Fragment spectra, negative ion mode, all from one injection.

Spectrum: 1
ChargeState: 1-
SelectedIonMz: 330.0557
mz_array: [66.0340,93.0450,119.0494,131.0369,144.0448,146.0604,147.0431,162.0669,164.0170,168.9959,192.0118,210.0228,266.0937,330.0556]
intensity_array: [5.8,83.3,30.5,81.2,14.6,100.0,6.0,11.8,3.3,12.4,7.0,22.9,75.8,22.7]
assignment: ["C4H4N-","C5H5N2-","C8H7O-",null,"C9H6NO- loss of C6H6N2O3S","C9H8NO- loss of C6H4N2O3S","C9H7O2- loss of C6H5N3O2S","C8H8N3O- loss of C7H4O3S","C8H6NOS- loss of C7H6N2O3","C7H5O3S- loss of C8H7N3O","C9H6NO2S- loss of C6H6N2O2","C9H8NO3S- loss of C6H4N2O","C15H12N3O2- loss of O2S","precursor"]
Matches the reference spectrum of Piroxicam. Formula C15H13N3O4S, ion [M-H]-, structure CN1C(C(=O)Nc2ccccn2)=C(O)c2ccccc2S1(=O)=O. Alternative with the same formula: CN1C(C(=O)Nc2ccccn2)C(=O)c2ccccc2S1(=O)=O. Observed at 0.4 min. CE 57.

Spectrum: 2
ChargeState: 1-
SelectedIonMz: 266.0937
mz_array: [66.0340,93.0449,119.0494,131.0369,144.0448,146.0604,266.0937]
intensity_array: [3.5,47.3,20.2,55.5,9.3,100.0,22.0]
assignment: [null,"C5H5N2- loss of C10H7NO2","C8H7O- loss of C7H5N3O",null,"C9H6NO- loss of C6H6N2O","C9H8NO- loss of C6H4N2O","precursor"]
Tentative composition C15H12N3O2-. Co-elutes with scan 1, which gives this ion as a fragment: possibly formed in the source. Observed at 0.4 min. CE 57.

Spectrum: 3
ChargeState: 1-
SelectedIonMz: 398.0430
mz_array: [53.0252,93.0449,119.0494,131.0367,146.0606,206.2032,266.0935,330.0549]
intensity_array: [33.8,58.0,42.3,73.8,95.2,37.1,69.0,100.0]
assignment: [null,"C5H5N2- (*Nc1ccccn1)","C8H7O-",null,"C9H8NO-",null,"C15H12N3O2- loss of CHNaO4S","C15H12N3O4S- loss of CHNaO2"]
[M-H+HCOONa]- of C15H13N3O4S: Piroxicam, CN1C(C(=O)Nc2ccccn2)=C(O)c2ccccc2S1(=O)=O. This ion alone may not settle the call. Observed at 0.4 min. CE 57.

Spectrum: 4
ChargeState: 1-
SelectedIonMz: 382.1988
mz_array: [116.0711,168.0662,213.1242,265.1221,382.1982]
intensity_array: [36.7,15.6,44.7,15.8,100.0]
assignment: ["C5H10NO2-","C8H10NO3-","C10H17N2O3- loss of C8H11NO3",null,"precursor"]
Composition C18H28N3O6-; not identified further. Observed at 0.5 min. CE 57.

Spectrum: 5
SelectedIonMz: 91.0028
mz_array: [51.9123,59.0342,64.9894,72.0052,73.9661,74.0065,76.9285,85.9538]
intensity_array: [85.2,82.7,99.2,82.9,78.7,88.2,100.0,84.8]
No confident match or formula. Observed at 0.7 min. CE 57.

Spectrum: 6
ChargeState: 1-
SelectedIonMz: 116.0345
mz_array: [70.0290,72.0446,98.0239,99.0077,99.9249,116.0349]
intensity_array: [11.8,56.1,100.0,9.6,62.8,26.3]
assignment: ["C3H4NO- loss of CH2O2","C3H6NO- loss of CO2","C4H4NO2- loss of H2O","C4H3O3- loss of NH3",null,"precursor"]
Composition C4H6NO3-; not identified further. Observed at 1.0 min. CE 57.

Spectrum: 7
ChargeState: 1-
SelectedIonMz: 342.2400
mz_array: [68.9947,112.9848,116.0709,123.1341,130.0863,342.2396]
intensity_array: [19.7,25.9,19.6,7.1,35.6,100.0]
assignment: [null,null,"C5H10NO2-",null,"C6H12NO2-","precursor"]
Likely formula C17H33N3O4 ([M-H]-, ion C17H32N3O4-). Observed at 2.0 min. CE 57.

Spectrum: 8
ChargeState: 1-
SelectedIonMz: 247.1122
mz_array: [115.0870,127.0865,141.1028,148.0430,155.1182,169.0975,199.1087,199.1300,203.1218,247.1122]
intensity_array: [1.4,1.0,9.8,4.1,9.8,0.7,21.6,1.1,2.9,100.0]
assignment: ["C5H11N2O- loss of C5H8O2S","C6H11N2O- loss of C4H8O2S","C7H13N2O- loss of C3H6O2S","C5H10NO2S- loss of C5H9NO","C8H15N2O- loss of C2H4O2S",null,"C9H15N2O3- loss of CH4S",null,"C9H19N2OS- loss of CO2","precursor"]
Composition C10H19N2O3S-; not identified further. Observed at 2.4 min. CE 57.

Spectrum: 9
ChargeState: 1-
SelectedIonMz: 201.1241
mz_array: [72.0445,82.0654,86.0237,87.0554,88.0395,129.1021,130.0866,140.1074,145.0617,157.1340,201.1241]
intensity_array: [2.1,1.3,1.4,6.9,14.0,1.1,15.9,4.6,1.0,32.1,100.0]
assignment: ["C3H6NO- loss of C6H11NO2","C5H8N- loss of C4H9NO3","C3H4NO2- loss of C6H13NO","C3H7N2O- loss of C6H10O2","C3H6NO2- loss of C6H11NO",null,"C6H12NO2- loss of C3H5NO","C8H14NO- loss of CH3NO2",null,"C8H17N2O- loss of CO2","precursor"]
Composition C9H17N2O3-; not identified further. Observed at 2.5 min. CE 57.

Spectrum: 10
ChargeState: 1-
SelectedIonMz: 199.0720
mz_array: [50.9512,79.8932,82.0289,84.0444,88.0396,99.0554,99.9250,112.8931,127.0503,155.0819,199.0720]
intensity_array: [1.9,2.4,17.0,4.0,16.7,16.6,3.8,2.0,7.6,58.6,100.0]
assignment: [null,null,"C4H4NO- loss of C4H7NO3","C4H6NO- loss of C4H5NO3","C3H6NO2- loss of C5H5NO2","C4H7N2O- loss of C4H4O3",null,null,"C5H7N2O2- loss of C3H4O2","C7H11N2O2- loss of CO2","precursor"]
Composition C8H11N2O4-; not identified further. Likely class: Carboxylic acids and derivatives. Observed at 2.5 min. CE 57.

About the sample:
Mass spectrometer: Thermo Q Exactive HF hybrid Orbitrap
Material: bacterial growth medium
Run type: medium control
Treatment: Piroxicam
Dose: 20 µM
Medium: Brain Heart Infusion
Run details: sample source: bacterial growth media
Project: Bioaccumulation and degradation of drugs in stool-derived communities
